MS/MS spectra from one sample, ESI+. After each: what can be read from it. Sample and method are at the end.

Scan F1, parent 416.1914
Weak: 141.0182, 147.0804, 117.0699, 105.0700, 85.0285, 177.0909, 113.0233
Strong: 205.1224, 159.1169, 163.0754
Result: Likely formula C19H26O9 ([M+NH4]+, ion C19H30NO9+). Retention 3.4 min.
Peak assignments: 205.1224 C13H17O2+ | 177.0909 C11H13O2+ | 163.0754 C10H11O2+ | 159.1169 C12H15+ | 147.0804 C10H11O+ | 141.0182 C6H5O4+ | 117.0699 C9H9+ | 113.0233 C5H5O3+ | 105.0700 C8H9+ | 85.0285 C4H5O2+

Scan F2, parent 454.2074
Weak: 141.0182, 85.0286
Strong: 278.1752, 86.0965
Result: Likely formula C22H31NO9 ([M+H]+, ion C22H32NO9+). Class: Organooxygen compounds. Retention 3.4 min.
Peak assignments: 278.1752 C16H24NO3+ (C6H8O6 lost) | 141.0182 C6H5O4+ | 86.0965 C5H12N+ | 85.0286 C4H5O2+
Chance of each structure for C22H31NO9 [M+H]+: O=C(O)C1OC(Oc2cc(CCCCC(=O)N3CCCCC3)ccc2O)C(O)C(O)C1O (in silico) (12%) | O=C(O)C1OC(Oc2ccc(CCCCC(=O)N3CCCCC3)cc2O)C(O)C(O)C1O (in silico) (10%) | other (78%)

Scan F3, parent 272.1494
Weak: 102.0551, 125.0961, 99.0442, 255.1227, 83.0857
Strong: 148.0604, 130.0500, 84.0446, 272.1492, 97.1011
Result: Level 3: related to the [M+H-H2O]+ ion of 3-hydroxylauroyl glutamic acid, CCCCCCCCCC(O)CC(=O)NC(CCC(=O)O)C(=O)O, with -C4H8 (-56.0626 Da). Ion formula C13H22NO5+. The formula is firmer than the structure. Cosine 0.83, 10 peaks. Retention 3.4 min.
Peak assignments: 272.1492 C13H22NO5+ precursor | 148.0604 C5H10NO4+ (C8H12O lost) | 130.0500 C5H8NO3+ (C8H14O2 lost) | 125.0961 C8H13O+ (C5H9NO4 lost) | 102.0551 C4H8NO2+ (C9H14O3 lost) | 97.1011 C7H13+ (C6H9NO5 lost) | 84.0446 C4H6NO+ (C9H16O4 lost) | 83.0857 C6H11+ (C7H11NO5 lost)

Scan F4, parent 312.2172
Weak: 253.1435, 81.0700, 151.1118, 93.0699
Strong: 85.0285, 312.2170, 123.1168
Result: acylcarnitine; CAR 10:2; C17H29NO4; [M+H]+. Retention 3.5 min.
Peak assignments: 312.2170 C17H30NO4+ precursor | 253.1435 C14H21O4+ (C3H9N lost) | 151.1118 C10H15O+ (C7H15NO3 lost) | 123.1168 C9H15+ (C8H15NO4 lost) | 93.0699 C7H9+ | 85.0285 C4H5O2+ | 81.0700 C6H9+

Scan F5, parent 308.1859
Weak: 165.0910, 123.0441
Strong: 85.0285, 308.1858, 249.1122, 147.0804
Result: The ion is C17H26NO4+. Retention 3.5 min.
Peak assignments: 308.1858 C17H26NO4+ precursor | 249.1122 C14H17O4+ (C3H9N lost) | 165.0910 C10H13O2+ (C7H13NO2 lost) | 147.0804 C10H11O+ (C7H15NO3 lost) | 123.0441 C7H7O2+ (C10H19NO2 lost) | 85.0285 C4H5O2+

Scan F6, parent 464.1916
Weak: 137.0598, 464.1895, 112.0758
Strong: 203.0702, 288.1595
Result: The ion is C23H30NO9+. Class: Organooxygen compounds. Retention 3.5 min.
Peak assignments: 464.1895 C23H30NO9+ precursor | 288.1595 C17H22NO3+ (C6H8O6 lost) | 203.0702 C12H11O3+ | 137.0598 C8H9O2+ | 112.0758 C6H10NO+

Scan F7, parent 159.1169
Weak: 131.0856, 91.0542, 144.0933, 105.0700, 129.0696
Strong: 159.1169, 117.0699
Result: The ion is C12H15+. May be an in-source fragment. Retention 3.6 min.
Peak assignments: 159.1169 C12H15+ precursor | 144.0933 C11H12+• | 131.0856 C10H11+ (C2H4 lost) | 129.0696 C10H9+ (C2H6 lost) | 117.0699 C9H9+ (C3H6 lost) | 105.0700 C8H9+ (C4H6 lost) | 91.0542 C7H7+ (C5H8 lost)

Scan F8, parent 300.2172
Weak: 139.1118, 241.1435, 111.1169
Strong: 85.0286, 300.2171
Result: Level 3: CAR 9:1 | C16H29NO4 | [M+H]+. Retention 3.6 min.
Peak assignments: 300.2171 C16H30NO4+ precursor | 241.1435 C13H21O4+ (C3H9N lost) | 139.1118 C9H15O+ (C7H15NO3 lost) | 111.1169 C8H15+ (C8H15NO4 lost) | 85.0286 C4H5O2+

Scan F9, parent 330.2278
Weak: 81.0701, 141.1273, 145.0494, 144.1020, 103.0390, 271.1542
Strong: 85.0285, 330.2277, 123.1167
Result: CAR 10:1;O, C17H31NO5, [M+H]+; acylcarnitine by its class-specific fragments. Retention 3.6 min.
Peak assignments: 330.2277 C17H32NO5+ precursor | 271.1542 C14H23O5+ (C3H9N lost) | 145.0494 C6H9O4+ (C11H23NO lost) | 144.1020 C7H14NO2+ (C10H18O3 lost) | 141.1273 C9H17O+ (C8H15NO4 lost) | 123.1167 C9H15+ | 103.0390 C4H7O3+ | 85.0285 C4H5O2+ | 81.0701 C6H9+

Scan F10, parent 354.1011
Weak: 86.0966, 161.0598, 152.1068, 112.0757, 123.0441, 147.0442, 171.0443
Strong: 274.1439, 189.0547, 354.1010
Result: Likely formula C16H19NO6S ([M+H]+, ion C16H20NO6S+). Retention 3.6 min.
Peak assignments: 354.1010 C16H20NO6S+ precursor | 274.1439 C16H20NO3+ (SO3 lost) | 189.0547 C11H9O3+ (C5H11NO3S lost) | 171.0443 C11H7O2+ (C5H13NO4S lost) | 161.0598 C10H9O2+ (C6H11NO4S lost) | 152.1068 C9H14NO+ | 147.0442 C9H7O2+ | 123.0441 C7H7O2+ | 112.0757 C6H10NO+ | 86.0966 C5H12N+
Chance of each structure for C16H19NO6S [M+H]+: O=C(C=CC=Cc1ccc(O)c(OS(=O)(=O)O)c1)N1CCCCC1 (in silico) (8%) | O=C(C=CC=Cc1ccc(OS(=O)(=O)O)c(O)c1)N1CCCCC1 (in silico) (7%) | other (85%)

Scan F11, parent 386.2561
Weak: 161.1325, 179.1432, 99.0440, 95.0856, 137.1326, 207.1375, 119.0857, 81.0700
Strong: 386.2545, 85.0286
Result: The ion is C20H36NO6+. Class: Fatty Acyls. Retention 3.6 min.
Peak assignments: 386.2545 C20H36NO6+ precursor | 207.1375 C13H19O2+ (C7H17NO4 lost) | 179.1432 C12H19O+ | 161.1325 C12H17+ | 137.1326 C10H17+ | 119.0857 C9H11+ | 99.0440 C5H7O2+ | 95.0856 C7H11+ | 85.0286 C4H5O2+ | 81.0700 C6H9+

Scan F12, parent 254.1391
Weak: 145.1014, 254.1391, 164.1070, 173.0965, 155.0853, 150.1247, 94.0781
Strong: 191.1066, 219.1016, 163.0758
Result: Best structure, with high confidence: Ibuprofen carboxy acid, CC(Cc1ccc(C(C)C(=O)O)cc1)C(=O)O (C13H16O4, [M+NH4]+). Class: Phenylpropanoic acids. Retention 3.7 min.
Peak assignments: 254.1391 C13H20NO4+ precursor | 219.1016 C13H15O3+ (H2O + NH3 lost) | 191.1066 C12H15O2+ (CH5NO2 lost) | 173.0965 C12H13O+ (CH7NO3 lost) | 164.1070 C10H14NO+ (C3H6O3 lost) | 163.0758 C10H11O2+ (C3H9NO2 lost) | 155.0853 C12H11+ (CH9NO4 lost) | 145.1014 C11H13+ (C2H7NO4 lost)
Chance of each structure for C13H16O4 [M+NH4]+: Ibuprofen carboxy acid, CC(Cc1ccc(C(C)C(=O)O)cc1)C(=O)O (90%) | other (10%)

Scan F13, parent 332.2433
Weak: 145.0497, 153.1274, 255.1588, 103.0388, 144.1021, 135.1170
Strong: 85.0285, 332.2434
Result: CAR 10:0;O, C17H33NO5, [M+H]+; acylcarnitine by its class-specific fragments. Retention 3.7 min.
Peak assignments: 332.2434 C17H34NO5+ precursor | 255.1588 C14H23O4+ (C3H11NO lost) | 153.1274 C10H17O+ (C7H17NO4 lost) | 145.0497 C6H9O4+ (C11H25NO lost) | 144.1021 C7H14NO2+ (C10H20O3 lost) | 135.1170 C10H15+ (C7H19NO5 lost) | 103.0388 C4H7O3+ | 85.0285 C4H5O2+

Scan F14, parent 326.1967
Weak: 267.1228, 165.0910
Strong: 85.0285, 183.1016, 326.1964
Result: Level 3: CAR 10:3;O | C17H27NO5 | [M+H]+. Retention 3.8 min.
Peak assignments: 326.1964 C17H28NO5+ precursor | 267.1228 C14H19O5+ (C3H9N lost) | 183.1016 C10H15O3+ (C7H13NO2 lost) | 165.0910 C10H13O2+ (C7H15NO3 lost) | 85.0285 C4H5O2+

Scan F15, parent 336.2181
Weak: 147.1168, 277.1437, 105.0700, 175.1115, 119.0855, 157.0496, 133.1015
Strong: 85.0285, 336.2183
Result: The ion is C19H30NO4+. Class: Fatty Acyls. Retention 3.8 min.
Peak assignments: 336.2183 C19H30NO4+ precursor | 277.1437 C16H21O4+ (C3H9N lost) | 175.1115 C12H15O+ (C7H15NO3 lost) | 157.0496 C7H9O4+ (C12H21N lost) | 147.1168 C11H15+ (C8H15NO4 lost) | 133.1015 C10H13+ | 119.0855 C9H11+ | 105.0700 C8H9+ | 85.0285 C4H5O2+

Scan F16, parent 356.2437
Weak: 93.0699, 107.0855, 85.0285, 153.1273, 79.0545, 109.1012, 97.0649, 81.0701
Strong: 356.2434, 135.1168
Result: The ion is C19H34NO5+. Retention 3.8 min.
Peak assignments: 356.2434 C19H34NO5+ precursor | 153.1273 C10H17O+ | 135.1168 C10H15+ | 109.1012 C8H13+ | 107.0855 C8H11+ | 97.0649 C6H9O+ | 93.0699 C7H9+ | 85.0285 C4H5O2+ | 81.0701 C6H9+ | 79.0545 C6H7+

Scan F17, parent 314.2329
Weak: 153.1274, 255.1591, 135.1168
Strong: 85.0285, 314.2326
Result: Level 3: CAR 10:1 | C17H31NO4 | [M+H]+. Retention 3.9 min.
Peak assignments: 314.2326 C17H32NO4+ precursor | 255.1591 C14H23O4+ (C3H9N lost) | 153.1274 C10H17O+ (C7H15NO3 lost) | 135.1168 C10H15+ (C7H17NO4 lost) | 85.0285 C4H5O2+

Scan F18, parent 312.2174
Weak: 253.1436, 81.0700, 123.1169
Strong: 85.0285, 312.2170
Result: Level 3: CAR 10:2 | C17H29NO4 | [M+H]+. Retention 3.9 min.
Peak assignments: 312.2170 C17H30NO4+ precursor | 253.1436 C14H21O4+ (C3H9N lost) | 123.1169 C9H15+ (C8H15NO4 lost) | 85.0285 C4H5O2+ | 81.0700 C6H9+

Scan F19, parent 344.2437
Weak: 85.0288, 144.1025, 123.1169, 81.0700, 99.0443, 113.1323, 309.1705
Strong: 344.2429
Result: CAR 11:1;O, C18H33NO5, [M+H]+; acylcarnitine by its class-specific fragments. Retention 4.0 min.
Peak assignments: 344.2429 C18H34NO5+ precursor | 144.1025 C7H14NO2+ | 123.1169 C9H15+ | 113.1323 C8H17+ | 99.0443 C5H7O2+ | 85.0288 C4H5O2+ | 81.0700 C6H9+

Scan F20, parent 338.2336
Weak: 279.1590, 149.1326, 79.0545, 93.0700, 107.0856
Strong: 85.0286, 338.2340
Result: acylcarnitine; CAR 12:3; C19H31NO4; [M+H]+. Retention 4.0 min.
Peak assignments: 338.2340 C19H32NO4+ precursor | 279.1590 C16H23O4+ (C3H9N lost) | 149.1326 C11H17+ (C8H15NO4 lost) | 107.0856 C8H11+ | 93.0700 C7H9+ | 85.0286 C4H5O2+ | 79.0545 C6H7+

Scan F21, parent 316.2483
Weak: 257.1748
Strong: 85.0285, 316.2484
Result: [M+H]+ of CAR 10:0, C17H33NO4 (rule-based lipid annotation). Retention 4.3 min.
Peak assignments: 316.2484 C17H34NO4+ precursor | 257.1748 C14H25O4+ (C3H9N lost) | 85.0285 C4H5O2+

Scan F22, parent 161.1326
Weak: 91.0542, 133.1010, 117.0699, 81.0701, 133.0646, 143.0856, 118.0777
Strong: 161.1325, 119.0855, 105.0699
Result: The ion is C12H17+. Class: Benzene and substituted derivatives. Retention 4.4 min.
Peak assignments: 161.1325 C12H17+ precursor | 133.1010 C10H13+ (C2H4 lost) | 119.0855 C9H11+ (C3H6 lost) | 117.0699 C9H9+ (C3H8 lost) | 105.0699 C8H9+ (C4H8 lost) | 91.0542 C7H7+ (C5H10 lost) | 81.0701 C6H9+ (C6H8 lost)

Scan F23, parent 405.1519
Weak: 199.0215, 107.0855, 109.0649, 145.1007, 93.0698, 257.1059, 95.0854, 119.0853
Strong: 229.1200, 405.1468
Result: Likely formula C19H26O8 ([M+Na]+, ion C19H26NaO8+). Retention 4.4 min.
Peak assignments: 229.1200 C13H18NaO2+ (C6H8O6 lost) | 199.0215 C6H8NaO6+ | 145.1007 C11H13+ | 119.0853 C9H11+ | 109.0649 C7H9O+ | 107.0855 C8H11+ | 95.0854 C7H11+ | 93.0698 C7H9+
Chance of each structure for C19H26O8 [M+Na]+: CC(C)Cc1ccc(C(C)C(=O)OC2OC(C(=O)O)C(O)C(O)C2O)cc1 (18%) | other (82%)

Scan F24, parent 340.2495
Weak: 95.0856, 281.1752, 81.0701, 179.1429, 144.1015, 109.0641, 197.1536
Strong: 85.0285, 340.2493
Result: Level 3: CAR 12:2 | C19H33NO4 | [M+H]+. Retention 4.5 min.
Peak assignments: 340.2493 C19H34NO4+ precursor | 281.1752 C16H25O4+ (C3H9N lost) | 197.1536 C12H21O2+ (C7H13NO2 lost) | 179.1429 C12H19O+ (C7H15NO3 lost) | 144.1015 C7H14NO2+ (C12H20O2 lost) | 109.0641 C7H9O+ | 95.0856 C7H11+ | 85.0285 C4H5O2+ | 81.0701 C6H9+

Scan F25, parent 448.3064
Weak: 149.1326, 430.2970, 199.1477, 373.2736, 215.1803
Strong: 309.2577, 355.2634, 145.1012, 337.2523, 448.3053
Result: The ion is C26H42NO5+. Class: Steroids and steroid derivatives. Retention 4.5 min.
Peak assignments: 448.3053 C26H42NO5+ precursor | 373.2736 C24H37O3+ (C2H5NO2 lost) | 355.2634 C24H35O2+ (C2H7NO3 lost) | 337.2523 C24H33O+ (C2H9NO4 lost) | 309.2577 C23H33+ (C3H9NO5 lost) | 215.1803 C16H23+ | 199.1477 C15H19+ | 149.1326 C11H17+ | 145.1012 C11H13+

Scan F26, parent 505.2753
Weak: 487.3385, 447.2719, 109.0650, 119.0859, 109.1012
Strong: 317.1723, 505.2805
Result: Likely formula C26H42O8 ([M+Na]+, ion C26H42NaO8+). Retention 5.2 min.
Peak assignments: 505.2805 C26H42NaO8+ precursor | 447.2719 C24H40NaO6+ (C2H2O2 lost) | 317.1723 C17H26NaO4+ (C9H16O4 lost) | 119.0859 C9H11+ | 109.1012 C8H13+ | 109.0650 C7H9O+

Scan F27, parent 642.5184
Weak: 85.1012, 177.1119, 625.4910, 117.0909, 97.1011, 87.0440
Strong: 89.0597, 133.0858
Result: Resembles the [M+NH4]+ spectrum of Polidocanol (CCCCCCCCCCCCOCCOCCOCCOCCOCCOCCOCCOCCOCCO, m/z 600.4681); the precursor differs by +C3H6. Formula C33H68O10, [M+NH4]+. The link is tentative. Retention 7.5 min.
Peak assignments: 625.4910 C33H69O10+ (NH3 lost) | 177.1119 C8H17O4+ | 133.0858 C6H13O3+ | 117.0909 C6H13O2+ | 97.1011 C7H13+ | 89.0597 C4H9O2+ | 87.0440 C4H7O2+ | 85.1012 C6H13+

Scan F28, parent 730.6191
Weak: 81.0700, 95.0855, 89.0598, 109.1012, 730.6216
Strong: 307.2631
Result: Precursor ion composition C42H84NO8+; no structure assigned. Retention 8.2 min.
Peak assignments: 730.6216 C42H84NO8+ precursor | 307.2631 C20H35O2+ | 109.1012 C8H13+ | 95.0855 C7H11+ | 81.0700 C6H9+

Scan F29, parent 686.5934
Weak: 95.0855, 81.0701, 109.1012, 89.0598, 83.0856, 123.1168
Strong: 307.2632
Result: Level 4: C40H80NO7+. Retention 8.4 min.
Peak assignments: 307.2632 C20H35O2+ | 123.1168 C9H15+ | 109.1012 C8H13+ | 95.0855 C7H11+ | 83.0856 C6H11+ | 81.0701 C6H9+

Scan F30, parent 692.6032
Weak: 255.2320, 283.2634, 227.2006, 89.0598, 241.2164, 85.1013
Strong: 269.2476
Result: Level 4: C39H82NO8+. Retention 8.6 min.
Peak assignments: 283.2634 C18H35O2+ | 269.2476 C17H33O2+ | 255.2320 C16H31O2+ | 241.2164 C15H29O2+ | 227.2006 C14H27O2+ | 85.1013 C6H13+

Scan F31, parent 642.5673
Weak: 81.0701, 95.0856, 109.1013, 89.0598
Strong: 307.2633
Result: C38H76NO6+ fits the precursor and fragments; [M+NH4]+ of C38H72O6. Structure not assigned. Retention 8.6 min.
Peak assignments: 307.2633 C20H35O2+ | 109.1013 C8H13+ | 95.0856 C7H11+ | 81.0701 C6H9+

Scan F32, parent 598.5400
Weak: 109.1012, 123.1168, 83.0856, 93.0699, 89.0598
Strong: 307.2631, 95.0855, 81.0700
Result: Likely formula C36H68O5 ([M+NH4]+, ion C36H72NO5+). Class: Fatty Acyls. Retention 8.8 min.
Peak assignments: 307.2631 C20H35O2+ | 123.1168 C9H15+ | 109.1012 C8H13+ | 95.0855 C7H11+ | 93.0699 C7H9+ | 83.0856 C6H11+ | 81.0700 C6H9+
Chance of each structure for C36H68O5 [M+NH4]+: CCCCCC=CCC=CCCCCCCCC(=O)OCCOCCOCCOCCCCCCCCCCCC (in silico) (14%) | other (86%)

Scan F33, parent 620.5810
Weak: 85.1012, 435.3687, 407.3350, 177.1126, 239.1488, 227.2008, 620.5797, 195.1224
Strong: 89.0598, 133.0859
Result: Likely formula C36H74O6 ([M+NH4]+, ion C36H78NO6+). Class: Organooxygen compounds. Retention 9.2 min.
Peak assignments: 620.5797 C36H78NO6+ precursor | 435.3687 C24H51O6+ (C12H27N lost) | 239.1488 C10H23O6+ | 227.2008 C14H27O2+ | 195.1224 C8H19O5+ | 85.1012 C6H13+
Chance of each structure for C36H74O6 [M+NH4]+: CCCCCCCCCCCCCCCCCCCCCCCCCCOCCOCCOCCOCCOCCO (in silico) (6%) | CCCCCCCCCCCCCCOCCOCCOCCOCCOCCOCCCCCCCCCCCC (in silico) (6%) | other (88%)

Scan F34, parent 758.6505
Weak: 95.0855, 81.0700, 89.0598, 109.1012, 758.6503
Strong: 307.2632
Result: Formula C44H87NO8 ([M+H]+), rings plus double bonds: 2. No structure assigned. Retention 9.3 min.
Peak assignments: 758.6503 C44H88NO8+ precursor | 307.2632 C20H35O2+ | 109.1012 C8H13+ | 95.0855 C7H11+ | 81.0700 C6H9+

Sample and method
Study organism: Homo sapiens
Acquired on: Q Exactive
Material: surface swab
Setting: house
Extract: ethanol
Dataset: Homechem LCMS data
